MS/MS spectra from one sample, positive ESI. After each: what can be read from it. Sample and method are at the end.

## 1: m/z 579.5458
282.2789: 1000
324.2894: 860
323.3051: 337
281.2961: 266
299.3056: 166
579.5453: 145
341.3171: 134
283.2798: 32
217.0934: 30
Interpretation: C36H71N2O3+; most likely C36H70N2O3 as [M+H]+. No structure assigned. Class: Fatty Acyls. Retention 472 s.
Annotated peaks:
m/z 579.5453 C36H71N2O3+ precursor
m/z 341.3171 C20H41N2O2+
m/z 324.2894 C20H38NO2+
m/z 323.3051 C20H39N2O+
m/z 299.3056 C18H39N2O+
m/z 282.2789 C18H36NO+
Ranked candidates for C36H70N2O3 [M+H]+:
CCCCCCCCCCCCCCCC(=O)NCCN(C(C)=O)C(=O)CCCCCCCCCCCCCCC (in silico) 0.22
something else 0.78

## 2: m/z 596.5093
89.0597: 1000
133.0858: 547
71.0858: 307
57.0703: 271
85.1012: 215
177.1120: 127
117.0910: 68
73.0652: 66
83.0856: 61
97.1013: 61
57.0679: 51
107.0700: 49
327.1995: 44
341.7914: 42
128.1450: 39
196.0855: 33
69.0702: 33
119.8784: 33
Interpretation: C32H70NO8+; most likely C32H66O8 as [M+NH4]+. No structure assigned. Class: Organooxygen compounds. Retention 443 s.
Annotated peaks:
m/z 117.0910 C6H13O2+
m/z 107.0700 C4H11O3+
m/z 97.1013 C7H13+
m/z 85.1012 C6H13+
m/z 83.0856 C6H11+
m/z 73.0652 C4H9O+
m/z 71.0858 C5H11+
m/z 57.0703 C4H9+
Ranked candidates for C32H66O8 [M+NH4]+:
CCCCCCCCCCCCCCCCCCOCCOCCOCCOCCOCCOCCOCCO 0.51
something else 0.49

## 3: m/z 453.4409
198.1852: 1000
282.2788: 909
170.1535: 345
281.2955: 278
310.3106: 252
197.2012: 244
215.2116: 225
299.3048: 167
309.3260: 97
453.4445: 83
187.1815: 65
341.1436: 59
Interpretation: C28H57N2O2+; most likely C28H56N2O2 as [M+H]+. No structure assigned. Retention 449 s.
Annotated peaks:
m/z 453.4445 C28H57N2O2+ precursor
m/z 310.3106 C20H40NO+
m/z 309.3260 C20H41N2+
m/z 299.3048 C18H39N2O+
m/z 282.2788 C18H36NO+
m/z 281.2955 C18H37N2+
m/z 215.2116 C12H27N2O+
m/z 198.1852 C12H24NO+
m/z 197.2012 C12H25N2+
m/z 170.1535 C10H20NO+
Ranked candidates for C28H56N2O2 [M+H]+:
CCCCCCCCCCCCCCCC(=O)NCCNC(=O)CCCCCCCCC (in silico) 0.21
something else 0.79

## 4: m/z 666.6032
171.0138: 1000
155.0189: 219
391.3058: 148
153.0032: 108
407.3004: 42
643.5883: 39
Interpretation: No annotation. Retention 428 s.

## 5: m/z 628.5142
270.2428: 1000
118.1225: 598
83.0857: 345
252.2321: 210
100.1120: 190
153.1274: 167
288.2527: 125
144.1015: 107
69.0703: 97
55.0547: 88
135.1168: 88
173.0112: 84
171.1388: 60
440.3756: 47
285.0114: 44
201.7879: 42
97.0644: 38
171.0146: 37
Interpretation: Ion formula C36H70NO7+; adduct and structure open. Retention 433 s.
Annotated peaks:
m/z 288.2527 C16H34NO3+
m/z 270.2428 C16H32NO2+
m/z 252.2321 C16H30NO+
m/z 171.1388 C10H19O2+
m/z 153.1274 C10H17O+
m/z 144.1015 C7H14NO2+
m/z 135.1168 C10H15+
m/z 118.1225 C6H16NO+
m/z 100.1120 C6H14N+
m/z 83.0857 C6H11+
m/z 69.0703 C5H9+
m/z 55.0547 C4H7+

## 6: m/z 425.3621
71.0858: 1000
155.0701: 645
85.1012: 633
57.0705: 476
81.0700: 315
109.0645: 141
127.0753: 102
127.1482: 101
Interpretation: DINCH, C26H48O4, [M+H]+, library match (level 2). SMILES CC(C)CCCCCCOC(=O)C1CCCCC1C(=O)OCCCCCCC(C)C Isomers are not excluded. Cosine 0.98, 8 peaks. Retention 464 s.
Annotated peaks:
m/z 155.0701 C8H11O3+
m/z 127.1482 C9H19+ (*CCCCCCC(C)C)
m/z 127.0753 C7H11O2+
m/z 109.0645 C7H9O+
m/z 85.1012 C6H13+ (*CCCC(C)C)
m/z 81.0700 C6H9+
m/z 71.0858 C5H11+ (*CCC(C)C)
m/z 57.0705 C4H9+ (*CC(C)C)

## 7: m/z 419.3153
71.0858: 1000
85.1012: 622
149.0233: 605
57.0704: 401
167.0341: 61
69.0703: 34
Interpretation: Best formula C26H42O4 as [M+H]+; not identified further. Retention 445 s.
Annotated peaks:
m/z 167.0341 C8H7O4+
m/z 149.0233 C8H5O3+
m/z 85.1012 C6H13+
m/z 71.0858 C5H11+
m/z 57.0704 C4H9+

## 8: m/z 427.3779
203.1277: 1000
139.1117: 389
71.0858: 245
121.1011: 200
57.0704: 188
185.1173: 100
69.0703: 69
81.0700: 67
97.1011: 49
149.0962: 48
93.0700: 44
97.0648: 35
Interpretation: C26H51O4+; most likely C26H50O4 as [M+H]+. No structure assigned. Class: Fatty Acyls. Retention 462 s.
Annotated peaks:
m/z 203.1277 C10H19O4+
m/z 185.1173 C10H17O3+
m/z 149.0962 C10H13O+
m/z 139.1117 C9H15O+
m/z 121.1011 C9H13+
m/z 97.1011 C7H13+
m/z 93.0700 C7H9+
m/z 81.0700 C6H9+
m/z 71.0858 C5H11+
m/z 69.0703 C5H9+
m/z 57.0704 C4H9+
Ranked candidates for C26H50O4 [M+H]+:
bis (2ethylhexyl) sebacate, CCCCC(CC)COC(=O)CCCCCCCCC(=O)OCC(CC)CCCC 0.11
Dioctyl sebacate, CCCCCCCCOC(=O)CCCCCCCCC(=O)OCCCCCCCC 0.08
something else 0.81

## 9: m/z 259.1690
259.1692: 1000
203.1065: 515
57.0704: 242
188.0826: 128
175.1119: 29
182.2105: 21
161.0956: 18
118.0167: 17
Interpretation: Ion formula C17H23O2+; adduct and structure open. Retention 450 s.
Annotated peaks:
m/z 259.1692 C17H23O2+ precursor
m/z 203.1065 C13H15O2+
m/z 188.0826 C12H12O2+•
m/z 175.1119 C12H15O+
m/z 57.0704 C4H9+

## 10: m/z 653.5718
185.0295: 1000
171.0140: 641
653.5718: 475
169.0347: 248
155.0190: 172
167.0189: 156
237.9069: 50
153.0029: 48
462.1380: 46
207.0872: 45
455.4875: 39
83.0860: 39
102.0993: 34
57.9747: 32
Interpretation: Unassigned. Retention 432 s.

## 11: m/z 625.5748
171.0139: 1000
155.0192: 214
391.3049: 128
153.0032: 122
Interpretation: Unknown. Retention 434 s.

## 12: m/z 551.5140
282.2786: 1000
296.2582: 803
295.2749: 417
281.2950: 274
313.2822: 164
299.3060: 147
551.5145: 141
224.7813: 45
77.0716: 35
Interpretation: Best ion formula, uncertain: C34H67N2O3+. Retention 449 s.
Annotated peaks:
m/z 551.5145 C34H67N2O3+ precursor
m/z 299.3060 C18H39N2O+
m/z 296.2582 C18H34NO2+
m/z 295.2749 C18H35N2O+
m/z 282.2786 C18H36NO+
m/z 281.2950 C18H37N2+

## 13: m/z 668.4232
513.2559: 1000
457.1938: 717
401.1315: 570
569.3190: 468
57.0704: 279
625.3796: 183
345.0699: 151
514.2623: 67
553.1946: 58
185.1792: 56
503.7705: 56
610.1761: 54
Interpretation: No annotation. Retention 475 s.

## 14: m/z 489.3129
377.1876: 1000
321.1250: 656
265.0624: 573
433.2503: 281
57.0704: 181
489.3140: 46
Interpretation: C29H46O4P+; most likely C29H45O4P as [M+H]+. No structure assigned. Class: Organic phosphoric acids and derivatives. Retention 439 s.
Annotated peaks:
m/z 489.3140 C29H46O4P+ precursor
m/z 433.2503 C25H38O4P+
m/z 377.1876 C21H30O4P+
m/z 321.1250 C17H22O4P+
m/z 265.0624 C13H14O4P+
m/z 57.0704 C4H9+
Ranked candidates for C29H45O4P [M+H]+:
bis(2,4-ditert-butylphenyl) methyl phosphate, COP(=O)(Oc1ccc(C(C)(C)C)cc1C(C)(C)C)Oc1ccc(C(C)(C)C)cc1C(C)(C)C 0.30
Cc1cc(C(C)(C)C)c(OP(=O)(O)Oc2ccc(C(C)(C)C)cc2C(C)(C)C)c(C(C)(C)C)c1 (in silico) 0.08
something else 0.62

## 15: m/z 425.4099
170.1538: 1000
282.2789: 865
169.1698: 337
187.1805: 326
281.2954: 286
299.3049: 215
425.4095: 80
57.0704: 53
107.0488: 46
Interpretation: C26H53N2O2+; most likely C26H52N2O2 as [M+H]+. No structure assigned. Retention 426 s.
Annotated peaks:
m/z 425.4095 C26H53N2O2+ precursor
m/z 299.3049 C18H39N2O+
m/z 282.2789 C18H36NO+
m/z 281.2954 C18H37N2+
m/z 187.1805 C10H23N2O+
m/z 170.1538 C10H20NO+
m/z 169.1698 C10H21N2+
m/z 107.0488 C7H7O+
m/z 57.0704 C4H9+
Ranked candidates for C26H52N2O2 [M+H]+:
CCCCCCCCCCCCCCCC(=O)NCCNC(=O)CCCCCCC (in silico) 0.20
something else 0.80

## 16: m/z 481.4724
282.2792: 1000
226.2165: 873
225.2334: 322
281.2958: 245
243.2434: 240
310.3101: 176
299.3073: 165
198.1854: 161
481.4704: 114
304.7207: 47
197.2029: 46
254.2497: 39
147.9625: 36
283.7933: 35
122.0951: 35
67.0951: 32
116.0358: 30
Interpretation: C30H61N2O2+; most likely C30H60N2O2 as [M+H]+. No structure assigned. Retention 476 s.
Annotated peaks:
m/z 481.4704 C30H61N2O2+ precursor
m/z 310.3101 C20H40NO+
m/z 282.2792 C18H36NO+
m/z 281.2958 C18H37N2+
m/z 243.2434 C14H31N2O+
m/z 226.2165 C14H28NO+
m/z 225.2334 C14H29N2+
m/z 198.1854 C12H24NO+
Ranked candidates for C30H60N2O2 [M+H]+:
CCCCCCCCCCCCCCCC(=O)NCCNC(=O)CCCCCCCCCCC (in silico) 0.18
something else 0.82

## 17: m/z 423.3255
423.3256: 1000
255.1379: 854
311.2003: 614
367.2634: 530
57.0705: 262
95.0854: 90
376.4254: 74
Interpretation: Ion formula C29H43O2+; adduct and structure open. Retention 441 s.
Annotated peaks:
m/z 423.3256 C29H43O2+ precursor
m/z 367.2634 C25H35O2+
m/z 311.2003 C21H27O2+
m/z 255.1379 C17H19O2+
m/z 95.0854 C7H11+
m/z 57.0705 C4H9+

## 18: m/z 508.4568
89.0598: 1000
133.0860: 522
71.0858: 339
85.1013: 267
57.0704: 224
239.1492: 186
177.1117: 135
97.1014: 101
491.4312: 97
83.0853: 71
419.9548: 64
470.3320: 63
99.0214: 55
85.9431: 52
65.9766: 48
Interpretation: C28H62NO6+; most likely C28H58O6 as [M+NH4]+. No structure assigned. Retention 445 s.
Annotated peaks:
m/z 491.4312 C28H59O6+
m/z 239.1492 C10H23O6+
m/z 97.1014 C7H13+
m/z 85.1013 C6H13+
m/z 83.0853 C6H11+
m/z 71.0858 C5H11+
m/z 57.0704 C4H9+
Ranked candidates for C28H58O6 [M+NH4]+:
2-[2-[2-[2-(2-octadecoxyethoxy)ethoxy]ethoxy]ethoxy]ethanol, CCCCCCCCCCCCCCCCCCOCCOCCOCCOCCOCCO 0.49
something else 0.51

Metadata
Acquired on: Q Exactive
Study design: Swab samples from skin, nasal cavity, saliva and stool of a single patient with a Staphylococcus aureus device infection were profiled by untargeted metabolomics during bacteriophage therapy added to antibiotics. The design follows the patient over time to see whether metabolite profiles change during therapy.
Sample metadata: run type: blank
Study: Bacteriophage
Keywords: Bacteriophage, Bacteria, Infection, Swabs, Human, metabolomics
